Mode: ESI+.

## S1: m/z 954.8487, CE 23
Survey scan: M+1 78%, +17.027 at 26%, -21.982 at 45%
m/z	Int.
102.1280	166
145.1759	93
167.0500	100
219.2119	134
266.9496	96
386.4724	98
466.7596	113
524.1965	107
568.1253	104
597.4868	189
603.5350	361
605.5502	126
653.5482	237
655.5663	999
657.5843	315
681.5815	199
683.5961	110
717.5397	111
Ion formula C61H112NO6+; adduct and structure open. Class: Glycerolipids. Retention time: 12.7 min.
Peak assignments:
- m/z 167.0500 C12H7O+
- m/z 597.4868 C39H65O4+
- m/z 603.5350 C39H71O4+
- m/z 605.5502 C39H73O4+
- m/z 653.5482 C43H73O4+
- m/z 655.5663 C43H75O4+
- m/z 681.5815 C45H77O4+
- m/z 683.5961 C45H79O4+

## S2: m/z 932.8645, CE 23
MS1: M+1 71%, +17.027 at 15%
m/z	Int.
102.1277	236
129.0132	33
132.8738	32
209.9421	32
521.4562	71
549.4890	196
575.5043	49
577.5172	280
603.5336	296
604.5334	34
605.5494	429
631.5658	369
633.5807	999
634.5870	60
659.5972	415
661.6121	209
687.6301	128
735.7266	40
Ion formula C59H114NO6+; adduct and structure open. Class: Glycerolipids. Retention time: 13.1 min.
Peak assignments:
- m/z 521.4562 C33H61O4+
- m/z 549.4890 C35H65O4+
- m/z 575.5043 C37H67O4+
- m/z 577.5172 C37H69O4+
- m/z 603.5336 C39H71O4+
- m/z 605.5494 C39H73O4+
- m/z 631.5658 C41H75O4+
- m/z 633.5807 C41H77O4+
- m/z 659.5972 C43H79O4+
- m/z 661.6121 C43H81O4+
- m/z 687.6301 C45H83O4+

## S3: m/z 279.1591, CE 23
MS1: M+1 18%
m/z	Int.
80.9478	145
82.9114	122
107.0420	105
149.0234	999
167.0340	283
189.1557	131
Likely formula C16H22O4 ([M+H]+, ion C16H23O4+). Class: Benzene and substituted derivatives. Retention time: 13.4 min.
Peak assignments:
- m/z 149.0234 C8H5O3+
- m/z 167.0340 C8H7O4+
Candidates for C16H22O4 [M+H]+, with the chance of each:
- Dibutyl phthalate, CCCCOC(=O)c1ccccc1C(=O)OCCCC, p=30%
- Octyl hydrogen phthalate, CCCCCCCCOC(=O)c1ccccc1C(=O)O, p=5%
- Diisobutyl phthalate, CC(C)COC(=O)c1ccccc1C(=O)OCC(C)C, p=5%
- MEHP, CCCCC(CC)COC(=O)c1ccccc1C(=O)O, p=4%
- not listed, p=56%

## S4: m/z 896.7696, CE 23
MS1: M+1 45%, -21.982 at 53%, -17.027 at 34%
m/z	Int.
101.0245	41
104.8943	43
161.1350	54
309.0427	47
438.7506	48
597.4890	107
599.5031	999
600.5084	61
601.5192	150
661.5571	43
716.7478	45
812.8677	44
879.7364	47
Ion formula C55H103NNaO6+; adduct and structure open. This ion alone may not settle the call. Retention time: 13.8 min.
Peak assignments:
- m/z 599.5031 C39H67O4+
- m/z 601.5192 C39H69O4+

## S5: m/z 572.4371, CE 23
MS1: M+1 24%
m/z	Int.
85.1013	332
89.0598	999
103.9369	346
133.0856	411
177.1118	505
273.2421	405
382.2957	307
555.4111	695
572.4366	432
Likely formula C28H58O10 ([M+NH4]+, ion C28H62NO10+). Class: Organooxygen compounds. Retention time: 14.1 min.
Peak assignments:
- m/z 85.1013 C6H13+
- m/z 89.0598 C4H9O2+
- m/z 133.0856 C6H13O3+
- m/z 177.1118 C8H17O4+
- m/z 273.2421 C16H33O3+
- m/z 555.4111 C28H59O10+
- m/z 572.4366 C28H62NO10+ (precursor)
Candidates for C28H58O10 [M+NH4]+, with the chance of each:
- CCCCCCCCCCOCCOCCOCCOCCOCCOCCOCCOCCOCCO, p=28%
- CC(C)CCCCCCCOCCOCCOCCOCCOCCOCCOCCOCCOCCO, p=5%
- not listed, p=67%

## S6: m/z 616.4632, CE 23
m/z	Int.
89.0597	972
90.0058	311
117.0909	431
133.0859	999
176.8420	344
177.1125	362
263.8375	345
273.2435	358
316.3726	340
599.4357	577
Likely formula C30H62O11 ([M+NH4]+, ion C30H66NO11+). Class: Organooxygen compounds. Retention time: 14.9 min.
Peak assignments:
- m/z 89.0597 C4H9O2+
- m/z 117.0909 C6H13O2+
- m/z 133.0859 C6H13O3+
- m/z 177.1125 C8H17O4+
- m/z 599.4357 C30H63O11+
Candidates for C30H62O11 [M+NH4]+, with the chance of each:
- CCCCCCCCCCOCCOCCOCCOCCOCCOCCOCCOCCOCCOCCO, p=51%
- not listed, p=49%

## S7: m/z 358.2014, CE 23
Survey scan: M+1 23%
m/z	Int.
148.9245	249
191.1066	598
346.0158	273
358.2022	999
Ion formula C21H28NO4+; adduct and structure open. Retention time: 14.9 min.
Peak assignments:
- m/z 191.1066 C12H15O2+
- m/z 358.2022 C21H28NO4+ (precursor)

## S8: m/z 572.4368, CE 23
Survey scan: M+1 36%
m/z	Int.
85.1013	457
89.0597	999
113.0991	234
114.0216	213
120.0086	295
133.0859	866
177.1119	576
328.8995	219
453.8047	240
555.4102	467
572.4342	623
Ion formula C28H62NO10+; adduct and structure open. Class: Organooxygen compounds. Retention time: 15.6 min.
Peak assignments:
- m/z 85.1013 C6H13+
- m/z 89.0597 C4H9O2+
- m/z 133.0859 C6H13O3+
- m/z 177.1119 C8H17O4+
- m/z 555.4102 C28H59O10+
- m/z 572.4342 C28H62NO10+ (precursor)

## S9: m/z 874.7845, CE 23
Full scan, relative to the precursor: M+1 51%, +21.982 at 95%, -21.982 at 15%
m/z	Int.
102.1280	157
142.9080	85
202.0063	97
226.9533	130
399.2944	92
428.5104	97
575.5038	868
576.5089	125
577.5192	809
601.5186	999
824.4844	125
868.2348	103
Ion formula C55H104NO6+; adduct and structure open. Retention time: 15.8 min.
Peak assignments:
- m/z 575.5038 C37H67O4+
- m/z 577.5192 C37H69O4+
- m/z 601.5186 C39H69O4+

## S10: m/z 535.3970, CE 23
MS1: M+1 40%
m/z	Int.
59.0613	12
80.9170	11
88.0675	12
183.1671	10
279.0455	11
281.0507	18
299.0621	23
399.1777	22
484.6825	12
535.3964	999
Unassigned. Retention time: 16.6 min.

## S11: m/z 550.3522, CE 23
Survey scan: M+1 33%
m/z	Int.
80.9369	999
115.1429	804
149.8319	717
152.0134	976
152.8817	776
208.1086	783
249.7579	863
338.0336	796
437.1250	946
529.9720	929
Not annotated. Retention time: 18.1 min.

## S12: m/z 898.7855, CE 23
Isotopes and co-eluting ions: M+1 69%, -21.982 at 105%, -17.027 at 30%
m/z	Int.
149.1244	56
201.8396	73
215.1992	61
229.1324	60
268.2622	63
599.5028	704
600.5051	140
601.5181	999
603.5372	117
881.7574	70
Likely formula C57H100O6 ([M+NH4]+, ion C57H104NO6+). Class: Glycerolipids. Retention time: 18.5 min.
Peak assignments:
- m/z 599.5028 C39H67O4+
- m/z 601.5181 C39H69O4+
- m/z 881.7574 C57H101O6+

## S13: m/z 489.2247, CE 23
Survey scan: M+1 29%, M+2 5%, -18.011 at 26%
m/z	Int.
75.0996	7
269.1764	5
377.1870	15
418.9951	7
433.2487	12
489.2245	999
No confident match or formula. Retention time: 18.7 min.

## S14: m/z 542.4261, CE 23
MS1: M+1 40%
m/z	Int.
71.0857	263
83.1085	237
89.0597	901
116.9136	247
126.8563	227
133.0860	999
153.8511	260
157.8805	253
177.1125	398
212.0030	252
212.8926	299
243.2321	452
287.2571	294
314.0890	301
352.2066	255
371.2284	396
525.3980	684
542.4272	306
Likely formula C27H56O9 ([M+NH4]+, ion C27H60NO9+). Class: Organooxygen compounds. Retention time: 19.0 min.
Peak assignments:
- m/z 71.0857 C5H11+
- m/z 89.0597 C4H9O2+
- m/z 133.0860 C6H13O3+
- m/z 177.1125 C8H17O4+
- m/z 243.2321 C15H31O2+
- m/z 287.2571 C17H35O3+
- m/z 371.2284 C16H35O9+
- m/z 525.3980 C27H57O9+
- m/z 542.4272 C27H60NO9+ (precursor)
Candidates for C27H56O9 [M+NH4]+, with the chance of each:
- CCCCCCCCCCCOCCOCCOCCOCCOCCOCCOCCOCCO, p=46%
- not listed, p=54%

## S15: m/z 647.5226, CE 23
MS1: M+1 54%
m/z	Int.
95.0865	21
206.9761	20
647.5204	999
Best ion formula, uncertain: C38H72NaO6+. Retention time: 21.8 min.
Peak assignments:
- m/z 95.0865 C7H11+
- m/z 647.5204 C38H72NaO6+ (precursor)

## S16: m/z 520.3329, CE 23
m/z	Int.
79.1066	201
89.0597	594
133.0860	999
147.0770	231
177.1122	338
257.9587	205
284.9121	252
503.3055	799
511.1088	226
[M+NH4]+ of C22H46O12: undecaethylene glycol, OCCOCCOCCOCCOCCOCCOCCOCCOCCOCCOCCO, or an isomer much like it. Class: Organooxygen compounds. Retention time: 21.9 min.
Peak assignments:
- m/z 89.0597 C4H9O2+
- m/z 133.0860 C6H13O3+
- m/z 177.1122 C8H17O4+
- m/z 503.3055 C22H47O12+
Candidates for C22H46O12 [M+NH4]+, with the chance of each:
- undecaethylene glycol, OCCOCCOCCOCCOCCOCCOCCOCCOCCOCCOCCO, p=46%
- not listed, p=54%

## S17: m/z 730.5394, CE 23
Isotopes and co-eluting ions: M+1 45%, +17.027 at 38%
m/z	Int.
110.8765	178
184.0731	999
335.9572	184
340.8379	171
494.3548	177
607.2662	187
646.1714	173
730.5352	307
Level 3: PC 32:2 | C40H76NO8P | [M+H]+. Retention time: 22.4 min.
Peak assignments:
- m/z 184.0731 C5H15NO4P+
- m/z 730.5352 C40H77NO8P+ (precursor)

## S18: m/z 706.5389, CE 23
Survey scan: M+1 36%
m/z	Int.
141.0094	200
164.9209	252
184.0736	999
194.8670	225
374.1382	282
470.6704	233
Fragments are those of a phosphatidylcholine. Mass fits PC 30:0, C38H76NO8P, as [M+H]+. Retention time: 22.5 min.
Peak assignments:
- m/z 184.0736 C5H15NO4P+

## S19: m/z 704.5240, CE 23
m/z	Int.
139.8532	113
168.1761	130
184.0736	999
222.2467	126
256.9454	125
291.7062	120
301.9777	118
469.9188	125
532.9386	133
Fragments are those of a phosphatidylcholine. Mass fits PC 30:1, C38H74NO8P, as [M+H]+. Retention time: 22.6 min.
Peak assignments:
- m/z 184.0736 C5H15NO4P+

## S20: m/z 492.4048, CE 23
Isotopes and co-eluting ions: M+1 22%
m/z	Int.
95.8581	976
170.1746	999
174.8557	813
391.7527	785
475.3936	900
Not annotated. Retention time: 22.6 min.

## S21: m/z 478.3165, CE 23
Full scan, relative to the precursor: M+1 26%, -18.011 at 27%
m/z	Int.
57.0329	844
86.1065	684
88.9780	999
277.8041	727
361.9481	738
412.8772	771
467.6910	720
Not annotated. Retention time: 22.9 min.

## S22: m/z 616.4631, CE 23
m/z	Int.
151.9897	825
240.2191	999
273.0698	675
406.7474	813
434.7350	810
No annotation. Retention time: 23.1 min.

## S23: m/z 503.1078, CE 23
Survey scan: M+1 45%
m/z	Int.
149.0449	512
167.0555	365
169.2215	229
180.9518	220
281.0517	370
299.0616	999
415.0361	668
Unknown. Retention time: 23.6 min.

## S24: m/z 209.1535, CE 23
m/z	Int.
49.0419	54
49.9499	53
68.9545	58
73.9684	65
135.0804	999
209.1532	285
Ion formula C13H21O2+; adduct and structure open. Retention time: 23.8 min.
Peak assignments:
- m/z 135.0804 C9H11O+
- m/z 209.1532 C13H21O2+ (precursor)

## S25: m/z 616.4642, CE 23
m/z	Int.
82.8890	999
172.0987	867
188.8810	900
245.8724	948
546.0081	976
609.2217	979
No confident match or formula. Retention time: 24.5 min.

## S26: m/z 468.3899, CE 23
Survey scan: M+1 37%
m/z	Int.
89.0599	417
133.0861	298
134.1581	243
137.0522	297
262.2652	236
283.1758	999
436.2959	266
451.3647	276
Likely formula C24H50O7 ([M+NH4]+, ion C24H54NO7+). Class: Organooxygen compounds. Retention time: 26.8 min.
Peak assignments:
- m/z 283.1758 C12H27O7+
Candidates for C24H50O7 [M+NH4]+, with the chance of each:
- Hexaethylene glycol monododecyl ether, CCCCCCCCCCCCOCCOCCOCCOCCOCCOCCO, p=26%
- CCCCCCCCCCC(C)OCCOCCOCCOCCOCCOCCO (in silico), p=4%
- CCCCCCCC(CCCC)OCCOCCOCCOCCOCCOCCO, p=3%
- not listed, p=67%

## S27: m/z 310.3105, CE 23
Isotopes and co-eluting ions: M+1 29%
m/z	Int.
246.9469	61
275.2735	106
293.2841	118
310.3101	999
Ion formula C20H40NO+; adduct and structure open. Retention time: 27.3 min.
Peak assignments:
- m/z 275.2735 C20H35+
- m/z 293.2841 C20H37O+
- m/z 310.3101 C20H40NO+ (precursor)

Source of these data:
Organism or sample type: Homo sapiens
Mass spectrometer: Thermo Orbitrap Exploris 240
Preparation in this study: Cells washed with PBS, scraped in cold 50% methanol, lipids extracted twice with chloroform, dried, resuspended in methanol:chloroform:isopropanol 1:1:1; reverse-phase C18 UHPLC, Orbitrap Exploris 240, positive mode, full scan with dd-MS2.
Sample metadata: treatment: mock infection; material: cultured fibroblast cells; time: 72 hours post infection; strain: HFF-hTERT fibroblasts; sample source: Primary human fibroblast cells (HFF)
Study: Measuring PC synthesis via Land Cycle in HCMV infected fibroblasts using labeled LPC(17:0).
